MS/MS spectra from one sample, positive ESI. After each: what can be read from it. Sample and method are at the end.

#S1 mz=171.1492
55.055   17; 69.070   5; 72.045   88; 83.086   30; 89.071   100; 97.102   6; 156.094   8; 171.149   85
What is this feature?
Ion C9H19N2O+, likely [M+H]+ of C9H18N2O; structure open. It comes off at 9.2 min.
Chance of each structure for C9H18N2O [M+H]+: 3-Cyclohexyl-1,1-dimethylurea, CN(C)C(=O)NC1CCCCC1 0.49; other 0.51
Assigned peaks: 171.149 C9H19N2O+ precursor; 97.102 C7H13+ (loss of C2H6N2O); 89.071 C3H9N2O+ (loss of C6H10); 83.086 C6H11+ (loss of C3H8N2O); 72.045 C3H6NO+ (loss of C6H13N); 69.070 C5H9+; 55.055 C4H7+

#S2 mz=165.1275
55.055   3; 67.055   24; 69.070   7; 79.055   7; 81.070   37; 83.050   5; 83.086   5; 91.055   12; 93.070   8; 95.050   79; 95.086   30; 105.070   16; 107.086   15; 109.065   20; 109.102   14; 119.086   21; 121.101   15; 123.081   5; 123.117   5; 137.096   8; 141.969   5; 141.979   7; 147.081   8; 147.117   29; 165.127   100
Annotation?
Composition C11H17O+; not identified further. It comes off at 9.2 min.
Assigned peaks: 165.127 C11H17O+ precursor; 147.117 C11H15+ (loss of H2O); 137.096 C9H13O+ (loss of C2H4); 123.117 C9H15+ (loss of C2H2O); 123.081 C8H11O+ (loss of C3H6); 121.101 C9H13+ (loss of C2H4O); 119.086 C9H11+ (loss of C2H6O); 109.102 C8H13+ (loss of C3H4O); 109.065 C7H9O+ (loss of C4H8); 107.086 C8H11+ (loss of C3H6O); 105.070 C8H9+ (loss of C3H8O); 95.086 C7H11+ (loss of C4H6O); 95.050 C6H7O+ (loss of C5H10); 93.070 C7H9+ (loss of C4H8O); 91.055 C7H7+ (loss of C4H10O); 83.086 C6H11+ (loss of C5H6O); 83.050 C5H7O+ (loss of C6H10); 81.070 C6H9+ (loss of C5H8O); 79.055 C6H7+ (loss of C5H10O); 69.070 C5H9+ (loss of C6H8O); 67.055 C5H7+ (loss of C6H10O); 55.055 C4H7+

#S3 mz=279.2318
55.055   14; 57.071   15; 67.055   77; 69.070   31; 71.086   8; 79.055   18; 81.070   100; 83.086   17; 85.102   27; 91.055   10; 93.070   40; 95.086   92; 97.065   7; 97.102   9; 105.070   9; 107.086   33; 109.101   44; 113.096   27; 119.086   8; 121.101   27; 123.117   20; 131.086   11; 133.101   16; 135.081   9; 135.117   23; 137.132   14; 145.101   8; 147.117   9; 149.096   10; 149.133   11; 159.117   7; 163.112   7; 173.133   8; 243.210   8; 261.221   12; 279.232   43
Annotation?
Composition C18H31O2+; not identified further. Likely class: Fatty Acyls. It comes off at 9.2 min.
Assigned peaks: 279.232 C18H31O2+ precursor; 243.210 C18H27+ (loss of 2 H2O); 163.112 C11H15O+; 149.133 C11H17+; 149.096 C10H13O+; 147.117 C11H15+; 145.101 C11H13+; 137.132 C10H17+; 135.117 C10H15+; 135.081 C9H11O+; 133.101 C10H13+; 131.086 C10H11+; 123.117 C9H15+; 121.101 C9H13+; 119.086 C9H11+; 113.096 C7H13O+; 109.101 C8H13+; 107.086 C8H11+; 105.070 C8H9+; 97.102 C7H13+; 97.065 C6H9O+; 95.086 C7H11+; 93.070 C7H9+; 91.055 C7H7+; 85.102 C6H13+; 83.086 C6H11+; 81.070 C6H9+; 79.055 C6H7+; 71.086 C5H11+; 69.070 C5H9+; 67.055 C5H7+; 57.071 C4H9+; 55.055 C4H7+

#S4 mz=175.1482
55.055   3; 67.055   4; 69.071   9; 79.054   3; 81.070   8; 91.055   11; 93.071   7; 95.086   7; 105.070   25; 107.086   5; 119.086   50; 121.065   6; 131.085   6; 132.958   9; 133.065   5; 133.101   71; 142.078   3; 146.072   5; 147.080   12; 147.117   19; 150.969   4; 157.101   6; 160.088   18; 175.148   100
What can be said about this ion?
Composition C13H19+; not identified further. It comes off at 9.2 min.
Chance of each structure for C13H20O [M+H-H2O]+: 2,5,5-trimethyl-1,3,6,7-tetrahydronaphthalen-2-ol, CC1(O)CC=C2C(=CCCC2(C)C)C1 0.12; CC1=CC2=CC(O)CC(C)(C)C2CC1 (in silico) 0.03; other 0.85
Assigned peaks: 175.148 C13H19+ precursor; 147.117 C11H15+ (loss of C2H4); 133.101 C10H13+ (loss of C3H6); 131.085 C10H11+ (loss of C3H8); 119.086 C9H11+ (loss of C4H8); 107.086 C8H11+ (loss of C5H8); 105.070 C8H9+ (loss of C5H10); 95.086 C7H11+ (loss of C6H8); 93.071 C7H9+ (loss of C6H10); 91.055 C7H7+ (loss of C6H12); 81.070 C6H9+ (loss of C7H10); 79.054 C6H7+ (loss of C7H12); 69.071 C5H9+; 67.055 C5H7+; 55.055 C4H7+

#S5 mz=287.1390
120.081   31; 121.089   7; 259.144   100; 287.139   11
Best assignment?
Composition C16H19N2O3+; not identified further. It comes off at 9.2 min.
Assigned peaks: 287.139 C16H19N2O3+ precursor; 259.144 C15H19N2O2+ (loss of CO); 120.081 C8H10N+

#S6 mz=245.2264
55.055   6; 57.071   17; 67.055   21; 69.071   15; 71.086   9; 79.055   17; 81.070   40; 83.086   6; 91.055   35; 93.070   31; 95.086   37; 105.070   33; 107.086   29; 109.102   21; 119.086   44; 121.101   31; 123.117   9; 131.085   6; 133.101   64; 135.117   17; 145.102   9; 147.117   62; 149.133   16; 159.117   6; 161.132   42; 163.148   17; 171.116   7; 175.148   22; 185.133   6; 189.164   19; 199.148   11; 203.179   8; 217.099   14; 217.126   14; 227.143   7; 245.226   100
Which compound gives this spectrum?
Composition C18H29+; not identified further. It comes off at 9.3 min.
Assigned peaks: 245.226 C18H29+ precursor; 203.179 C15H23+ (loss of C3H6); 189.164 C14H21+ (loss of C4H8); 175.148 C13H19+ (loss of C5H10); 163.148 C12H19+ (loss of C6H10); 161.132 C12H17+ (loss of C6H12); 159.117 C12H15+ (loss of C6H14); 149.133 C11H17+ (loss of C7H12); 147.117 C11H15+ (loss of C7H14); 145.102 C11H13+; 135.117 C10H15+; 133.101 C10H13+; 131.085 C10H11+; 123.117 C9H15+; 121.101 C9H13+; 119.086 C9H11+; 109.102 C8H13+; 107.086 C8H11+; 105.070 C8H9+; 95.086 C7H11+; 93.070 C7H9+; 91.055 C7H7+; 83.086 C6H11+; 81.070 C6H9+; 79.055 C6H7+; 71.086 C5H11+; 69.071 C5H9+; 67.055 C5H7+; 57.071 C4H9+; 55.055 C4H7+

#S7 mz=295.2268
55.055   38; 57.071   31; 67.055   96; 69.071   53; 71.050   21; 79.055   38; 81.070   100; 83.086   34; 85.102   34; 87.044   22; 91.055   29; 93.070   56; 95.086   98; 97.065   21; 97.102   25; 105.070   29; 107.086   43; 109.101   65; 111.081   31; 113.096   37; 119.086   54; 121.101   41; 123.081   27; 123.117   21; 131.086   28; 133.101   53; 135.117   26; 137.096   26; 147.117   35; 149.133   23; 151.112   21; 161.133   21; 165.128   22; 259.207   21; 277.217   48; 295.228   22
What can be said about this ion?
Composition C18H31O3+; not identified further. It comes off at 9.3 min.
Assigned peaks: 295.228 C18H31O3+ precursor; 277.217 C18H29O2+ (loss of H2O); 259.207 C18H27O+ (loss of 2 H2O); 165.128 C11H17O+; 161.133 C12H17+; 151.112 C10H15O+; 149.133 C11H17+; 147.117 C11H15+; 137.096 C9H13O+; 135.117 C10H15+; 133.101 C10H13+; 131.086 C10H11+; 123.117 C9H15+; 123.081 C8H11O+; 121.101 C9H13+; 119.086 C9H11+; 113.096 C7H13O+; 111.081 C7H11O+; 109.101 C8H13+; 107.086 C8H11+; 105.070 C8H9+; 97.102 C7H13+; 97.065 C6H9O+; 95.086 C7H11+; 93.070 C7H9+; 91.055 C7H7+; 87.044 C4H7O2+; 85.102 C6H13+; 83.086 C6H11+; 81.070 C6H9+; 79.055 C6H7+; 71.050 C4H7O+; 69.071 C5H9+; 67.055 C5H7+; 57.071 C4H9+; 55.055 C4H7+

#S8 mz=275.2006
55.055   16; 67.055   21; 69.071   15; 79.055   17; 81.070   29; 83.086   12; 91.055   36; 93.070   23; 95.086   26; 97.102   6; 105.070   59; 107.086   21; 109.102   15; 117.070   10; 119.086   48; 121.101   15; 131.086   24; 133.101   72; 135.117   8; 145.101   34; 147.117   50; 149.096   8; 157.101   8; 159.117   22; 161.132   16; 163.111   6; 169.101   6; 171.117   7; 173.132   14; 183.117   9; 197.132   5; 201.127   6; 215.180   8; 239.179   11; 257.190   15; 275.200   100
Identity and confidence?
Composition C18H27O2+; not identified further. Likely class: Fatty Acyls. It comes off at 9.3 min.
Assigned peaks: 275.200 C18H27O2+ precursor; 257.190 C18H25O+ (loss of H2O); 215.180 C16H23+ (loss of C2H4O2); 201.127 C14H17O+ (loss of C4H10O); 197.132 C15H17+ (loss of C3H10O2); 173.132 C13H17+; 171.117 C13H15+; 163.111 C11H15O+; 161.132 C12H17+; 159.117 C12H15+; 157.101 C12H13+; 149.096 C10H13O+; 147.117 C11H15+; 145.101 C11H13+; 135.117 C10H15+; 133.101 C10H13+; 131.086 C10H11+; 121.101 C9H13+; 119.086 C9H11+; 117.070 C9H9+; 109.102 C8H13+; 107.086 C8H11+; 105.070 C8H9+; 97.102 C7H13+; 95.086 C7H11+; 93.070 C7H9+; 91.055 C7H7+; 83.086 C6H11+; 81.070 C6H9+; 79.055 C6H7+; 69.071 C5H9+; 67.055 C5H7+; 55.055 C4H7+

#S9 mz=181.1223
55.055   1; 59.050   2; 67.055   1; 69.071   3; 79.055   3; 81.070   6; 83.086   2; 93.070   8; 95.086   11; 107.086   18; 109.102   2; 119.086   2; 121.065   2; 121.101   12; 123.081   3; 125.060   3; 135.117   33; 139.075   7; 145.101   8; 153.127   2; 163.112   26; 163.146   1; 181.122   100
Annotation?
Level 2: Dihydroactinidiolide | C11H16O2 | [M+H]+ | CC1(C)CCCC2(C)OC(=O)C=C12. (Benzofurans). It comes off at 9.3 min.
Assigned peaks: 181.122 C11H17O2+ precursor; 163.112 C11H15O+ (loss of H2O); 153.127 C10H17O+ (loss of CO); 145.101 C11H13+ (loss of 2 H2O); 139.075 C8H11O2+ (loss of C3H6); 135.117 C10H15+ (loss of CH2O2); 125.060 C7H9O2+ (loss of C4H8); 123.081 C8H11O+ (loss of C3H6O); 121.101 C9H13+ (loss of C2H4O2); 121.065 C8H9O+ (loss of C3H8O); 119.086 C9H11+ (loss of C2H6O2); 109.102 C8H13+ (loss of C3H4O2); 107.086 C8H11+ (loss of C3H6O2); 95.086 C7H11+ (loss of C4H6O2); 93.070 C7H9+ (loss of C4H8O2); 83.086 C6H11+ (loss of C5H6O2); 81.070 C6H9+; 79.055 C6H7+; 69.071 C5H9+; 67.055 C5H7+; 59.050 C3H7O+; 55.055 C4H7+

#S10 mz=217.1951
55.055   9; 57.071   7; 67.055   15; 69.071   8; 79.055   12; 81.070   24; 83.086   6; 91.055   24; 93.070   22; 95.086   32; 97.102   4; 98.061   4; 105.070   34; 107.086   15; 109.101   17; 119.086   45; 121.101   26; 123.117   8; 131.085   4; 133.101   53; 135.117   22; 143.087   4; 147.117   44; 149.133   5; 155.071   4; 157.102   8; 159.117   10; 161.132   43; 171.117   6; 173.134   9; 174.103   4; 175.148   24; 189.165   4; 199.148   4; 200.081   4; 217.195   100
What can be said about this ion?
Composition C16H25+; not identified further. It comes off at 9.3 min.
Assigned peaks: 217.195 C16H25+ precursor; 189.165 C14H21+ (loss of C2H4); 175.148 C13H19+ (loss of C3H6); 173.134 C13H17+ (loss of C3H8); 161.132 C12H17+ (loss of C4H8); 159.117 C12H15+ (loss of C4H10); 149.133 C11H17+ (loss of C5H8); 147.117 C11H15+ (loss of C5H10); 135.117 C10H15+ (loss of C6H10); 133.101 C10H13+ (loss of C6H12); 131.085 C10H11+ (loss of C6H14); 123.117 C9H15+ (loss of C7H10); 121.101 C9H13+ (loss of C7H12); 119.086 C9H11+ (loss of C7H14); 109.101 C8H13+; 107.086 C8H11+; 105.070 C8H9+; 97.102 C7H13+; 95.086 C7H11+; 93.070 C7H9+; 91.055 C7H7+; 83.086 C6H11+; 81.070 C6H9+; 79.055 C6H7+; 69.071 C5H9+; 67.055 C5H7+; 57.071 C4H9+; 55.055 C4H7+

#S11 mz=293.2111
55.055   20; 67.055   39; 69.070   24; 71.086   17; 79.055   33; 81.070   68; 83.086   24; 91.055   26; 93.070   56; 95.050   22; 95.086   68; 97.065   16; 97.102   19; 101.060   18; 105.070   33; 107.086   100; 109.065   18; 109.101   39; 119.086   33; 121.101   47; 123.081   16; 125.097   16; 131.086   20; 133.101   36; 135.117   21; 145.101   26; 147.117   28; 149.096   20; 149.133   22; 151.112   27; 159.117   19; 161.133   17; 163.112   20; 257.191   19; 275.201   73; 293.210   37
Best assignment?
Composition C18H29O3+; not identified further. Likely class: Fatty Acyls. It comes off at 9.3 min.
Assigned peaks: 293.210 C18H29O3+ precursor; 275.201 C18H27O2+ (loss of H2O); 257.191 C18H25O+ (loss of 2 H2O); 163.112 C11H15O+; 161.133 C12H17+; 159.117 C12H15+; 151.112 C10H15O+; 149.133 C11H17+; 149.096 C10H13O+; 147.117 C11H15+; 145.101 C11H13+; 135.117 C10H15+; 133.101 C10H13+; 131.086 C10H11+; 125.097 C8H13O+; 123.081 C8H11O+; 121.101 C9H13+; 119.086 C9H11+; 109.101 C8H13+; 109.065 C7H9O+; 107.086 C8H11+; 105.070 C8H9+; 101.060 C5H9O2+; 97.102 C7H13+; 97.065 C6H9O+; 95.086 C7H11+; 95.050 C6H7O+; 93.070 C7H9+; 91.055 C7H7+; 83.086 C6H11+; 81.070 C6H9+; 79.055 C6H7+; 71.086 C5H11+; 69.070 C5H9+; 67.055 C5H7+; 55.055 C4H7+

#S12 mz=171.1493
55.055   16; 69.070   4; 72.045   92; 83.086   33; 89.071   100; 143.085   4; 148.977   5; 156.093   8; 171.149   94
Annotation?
Ion C9H19N2O+, likely [M+H]+ of C9H18N2O; structure open. It comes off at 9.3 min.
Chance of each structure for C9H18N2O [M+H]+: 3-Cyclohexyl-1,1-dimethylurea, CN(C)C(=O)NC1CCCCC1 0.49; other 0.51
Assigned peaks: 171.149 C9H19N2O+ precursor; 89.071 C3H9N2O+ (loss of C6H10); 83.086 C6H11+ (loss of C3H8N2O); 72.045 C3H6NO+ (loss of C6H13N); 69.070 C5H9+; 55.055 C4H7+

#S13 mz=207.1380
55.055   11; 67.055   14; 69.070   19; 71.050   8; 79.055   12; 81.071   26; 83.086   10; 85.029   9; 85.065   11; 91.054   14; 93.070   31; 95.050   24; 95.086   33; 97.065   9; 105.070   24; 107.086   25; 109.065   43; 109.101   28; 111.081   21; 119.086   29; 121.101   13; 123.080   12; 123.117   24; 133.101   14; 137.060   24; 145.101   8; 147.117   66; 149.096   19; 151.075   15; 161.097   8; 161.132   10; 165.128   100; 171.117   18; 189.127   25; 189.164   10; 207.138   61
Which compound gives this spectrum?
Composition C13H19O2+; not identified further. It comes off at 9.3 min.
Assigned peaks: 207.138 C13H19O2+ precursor; 189.127 C13H17O+ (loss of H2O); 171.117 C13H15+ (loss of 2 H2O); 165.128 C11H17O+ (loss of C2H2O); 161.132 C12H17+ (loss of CH2O2); 161.097 C11H13O+ (loss of C2H6O); 151.075 C9H11O2+ (loss of C4H8); 149.096 C10H13O+ (loss of C3H6O); 147.117 C11H15+ (loss of C2H4O2); 145.101 C11H13+ (loss of C2H6O2); 137.060 C8H9O2+ (loss of C5H10); 133.101 C10H13+ (loss of C3H6O2); 123.117 C9H15+ (loss of C4H4O2); 123.080 C8H11O+ (loss of C5H8O); 121.101 C9H13+ (loss of C4H6O2); 119.086 C9H11+ (loss of C4H8O2); 111.081 C7H11O+ (loss of C6H8O); 109.101 C8H13+ (loss of C5H6O2); 109.065 C7H9O+ (loss of C6H10O); 107.086 C8H11+; 105.070 C8H9+; 97.065 C6H9O+; 95.086 C7H11+; 95.050 C6H7O+; 93.070 C7H9+; 91.054 C7H7+; 85.065 C5H9O+; 85.029 C4H5O2+; 83.086 C6H11+; 81.071 C6H9+; 79.055 C6H7+; 71.050 C4H7O+; 69.070 C5H9+; 67.055 C5H7+; 55.055 C4H7+

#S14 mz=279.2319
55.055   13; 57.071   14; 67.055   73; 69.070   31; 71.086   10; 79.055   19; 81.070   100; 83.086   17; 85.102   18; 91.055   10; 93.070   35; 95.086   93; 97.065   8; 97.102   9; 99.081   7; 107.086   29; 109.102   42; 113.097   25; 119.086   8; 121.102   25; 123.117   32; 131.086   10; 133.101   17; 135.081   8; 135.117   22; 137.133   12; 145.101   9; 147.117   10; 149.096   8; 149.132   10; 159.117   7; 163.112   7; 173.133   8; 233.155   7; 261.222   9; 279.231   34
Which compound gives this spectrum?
Composition C18H31O2+; not identified further. Likely class: Fatty Acyls. It comes off at 9.3 min.
Assigned peaks: 279.231 C18H31O2+ precursor; 261.222 C18H29O+ (loss of H2O); 163.112 C11H15O+; 149.132 C11H17+; 149.096 C10H13O+; 147.117 C11H15+; 145.101 C11H13+; 137.133 C10H17+; 135.117 C10H15+; 135.081 C9H11O+; 133.101 C10H13+; 131.086 C10H11+; 123.117 C9H15+; 121.102 C9H13+; 119.086 C9H11+; 113.097 C7H13O+; 109.102 C8H13+; 107.086 C8H11+; 99.081 C6H11O+; 97.102 C7H13+; 97.065 C6H9O+; 95.086 C7H11+; 93.070 C7H9+; 91.055 C7H7+; 85.102 C6H13+; 83.086 C6H11+; 81.070 C6H9+; 79.055 C6H7+; 71.086 C5H11+; 69.070 C5H9+; 67.055 C5H7+; 57.071 C4H9+; 55.055 C4H7+

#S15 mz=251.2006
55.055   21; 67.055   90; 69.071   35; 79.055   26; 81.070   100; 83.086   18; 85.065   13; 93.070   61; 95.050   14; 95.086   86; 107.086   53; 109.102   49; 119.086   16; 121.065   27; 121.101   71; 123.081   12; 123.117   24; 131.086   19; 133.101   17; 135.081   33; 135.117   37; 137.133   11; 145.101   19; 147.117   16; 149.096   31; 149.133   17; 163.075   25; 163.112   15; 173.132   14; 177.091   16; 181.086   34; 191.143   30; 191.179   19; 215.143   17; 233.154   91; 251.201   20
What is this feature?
Composition C16H27O2+; not identified further. Likely class: Fatty Acyls. It comes off at 9.3 min.
Assigned peaks: 251.201 C16H27O2+ precursor; 191.143 C13H19O+ (loss of C3H8O); 173.132 C13H17+ (loss of C3H10O2); 163.112 C11H15O+ (loss of C5H12O); 149.133 C11H17+; 149.096 C10H13O+; 147.117 C11H15+; 137.133 C10H17+; 135.117 C10H15+; 135.081 C9H11O+; 133.101 C10H13+; 131.086 C10H11+; 123.117 C9H15+; 123.081 C8H11O+; 121.101 C9H13+; 121.065 C8H9O+; 119.086 C9H11+; 109.102 C8H13+; 107.086 C8H11+; 95.086 C7H11+; 95.050 C6H7O+; 93.070 C7H9+; 85.065 C5H9O+; 83.086 C6H11+; 81.070 C6H9+; 79.055 C6H7+; 69.071 C5H9+; 67.055 C5H7+; 55.055 C4H7+

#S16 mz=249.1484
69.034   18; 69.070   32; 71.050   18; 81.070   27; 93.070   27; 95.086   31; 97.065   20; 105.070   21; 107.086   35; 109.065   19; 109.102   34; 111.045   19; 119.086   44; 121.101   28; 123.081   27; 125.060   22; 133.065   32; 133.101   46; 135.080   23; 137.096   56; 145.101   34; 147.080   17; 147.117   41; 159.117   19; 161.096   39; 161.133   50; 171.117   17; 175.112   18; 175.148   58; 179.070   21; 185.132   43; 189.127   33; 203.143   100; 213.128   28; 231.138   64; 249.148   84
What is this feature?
Composition C15H21O3+; not identified further. Likely class: Prenol lipids. It comes off at 9.3 min.
Assigned peaks: 249.148 C15H21O3+ precursor; 231.138 C15H19O2+ (loss of H2O); 213.128 C15H17O+ (loss of 2 H2O); 203.143 C14H19O+ (loss of CH2O2); 189.127 C13H17O+ (loss of C2H4O2); 185.132 C14H17+ (loss of CH2O2 + H2O); 179.070 C10H11O3+ (loss of C5H10); 175.148 C13H19+ (loss of C2H2O3); 175.112 C12H15O+ (loss of C3H6O2); 171.117 C13H15+ (loss of C2H6O3); 161.133 C12H17+ (loss of C3H4O3); 161.096 C11H13O+ (loss of C4H8O2); 159.117 C12H15+ (loss of C3H6O3); 147.117 C11H15+; 147.080 C10H11O+; 145.101 C11H13+; 137.096 C9H13O+; 135.080 C9H11O+; 133.101 C10H13+; 133.065 C9H9O+; 125.060 C7H9O2+; 123.081 C8H11O+; 121.101 C9H13+; 119.086 C9H11+; 111.045 C6H7O2+; 109.102 C8H13+; 109.065 C7H9O+; 107.086 C8H11+; 105.070 C8H9+; 97.065 C6H9O+; 95.086 C7H11+; 93.070 C7H9+; 81.070 C6H9+; 71.050 C4H7O+; 69.070 C5H9+; 69.034 C4H5O+

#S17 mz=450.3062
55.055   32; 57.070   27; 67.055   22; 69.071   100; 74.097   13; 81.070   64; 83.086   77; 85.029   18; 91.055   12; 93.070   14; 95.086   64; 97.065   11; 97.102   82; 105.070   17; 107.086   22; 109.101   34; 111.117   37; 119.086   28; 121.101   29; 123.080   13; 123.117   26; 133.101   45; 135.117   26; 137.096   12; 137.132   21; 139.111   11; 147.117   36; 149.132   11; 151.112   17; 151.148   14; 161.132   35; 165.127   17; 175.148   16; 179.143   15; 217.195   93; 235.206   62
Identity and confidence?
Ion C22H44NO8+, likely [M+NH4]+ of C22H40O8; structure open. It comes off at 9.4 min.
Assigned peaks: 235.206 C16H27O+; 217.195 C16H25+; 179.143 C12H19O+; 175.148 C13H19+; 165.127 C11H17O+; 161.132 C12H17+; 151.148 C11H19+; 151.112 C10H15O+; 149.132 C11H17+; 147.117 C11H15+; 139.111 C9H15O+; 137.132 C10H17+; 137.096 C9H13O+; 135.117 C10H15+; 133.101 C10H13+; 123.117 C9H15+; 123.080 C8H11O+; 121.101 C9H13+; 119.086 C9H11+; 111.117 C8H15+; 109.101 C8H13+; 107.086 C8H11+; 105.070 C8H9+; 97.102 C7H13+; 97.065 C6H9O+; 95.086 C7H11+; 93.070 C7H9+; 91.055 C7H7+; 85.029 C4H5O2+; 83.086 C6H11+; 81.070 C6H9+; 69.071 C5H9+; 67.055 C5H7+; 57.070 C4H9+; 55.055 C4H7+

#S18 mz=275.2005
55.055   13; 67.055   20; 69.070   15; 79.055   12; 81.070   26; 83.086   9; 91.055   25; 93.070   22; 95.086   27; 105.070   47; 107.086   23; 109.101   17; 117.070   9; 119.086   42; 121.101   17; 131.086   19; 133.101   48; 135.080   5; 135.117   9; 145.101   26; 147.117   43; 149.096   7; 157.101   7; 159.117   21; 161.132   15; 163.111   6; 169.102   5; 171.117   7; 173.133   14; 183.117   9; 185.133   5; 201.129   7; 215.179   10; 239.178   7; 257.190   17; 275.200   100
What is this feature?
Composition C18H27O2+; not identified further. Likely class: Fatty Acyls. It comes off at 9.4 min.
Assigned peaks: 275.200 C18H27O2+ precursor; 257.190 C18H25O+ (loss of H2O); 215.179 C16H23+ (loss of C2H4O2); 201.129 C14H17O+ (loss of C4H10O); 185.133 C14H17+ (loss of C4H10O2); 173.133 C13H17+; 171.117 C13H15+; 161.132 C12H17+; 159.117 C12H15+; 157.101 C12H13+; 149.096 C10H13O+; 147.117 C11H15+; 145.101 C11H13+; 135.117 C10H15+; 135.080 C9H11O+; 133.101 C10H13+; 131.086 C10H11+; 121.101 C9H13+; 119.086 C9H11+; 117.070 C9H9+; 109.101 C8H13+; 107.086 C8H11+; 105.070 C8H9+; 95.086 C7H11+; 93.070 C7H9+; 91.055 C7H7+; 83.086 C6H11+; 81.070 C6H9+; 79.055 C6H7+; 69.070 C5H9+; 67.055 C5H7+; 55.055 C4H7+

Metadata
Source: Chlorogloeopsis fritschii PCC 6912
Acquired on: Q Exactive HF
Study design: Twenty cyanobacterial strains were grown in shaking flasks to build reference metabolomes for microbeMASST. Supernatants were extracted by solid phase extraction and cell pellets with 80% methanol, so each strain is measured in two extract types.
Setting: shaking flask culture
Material: culture supernatant
Extract: solid phase extraction
Dataset: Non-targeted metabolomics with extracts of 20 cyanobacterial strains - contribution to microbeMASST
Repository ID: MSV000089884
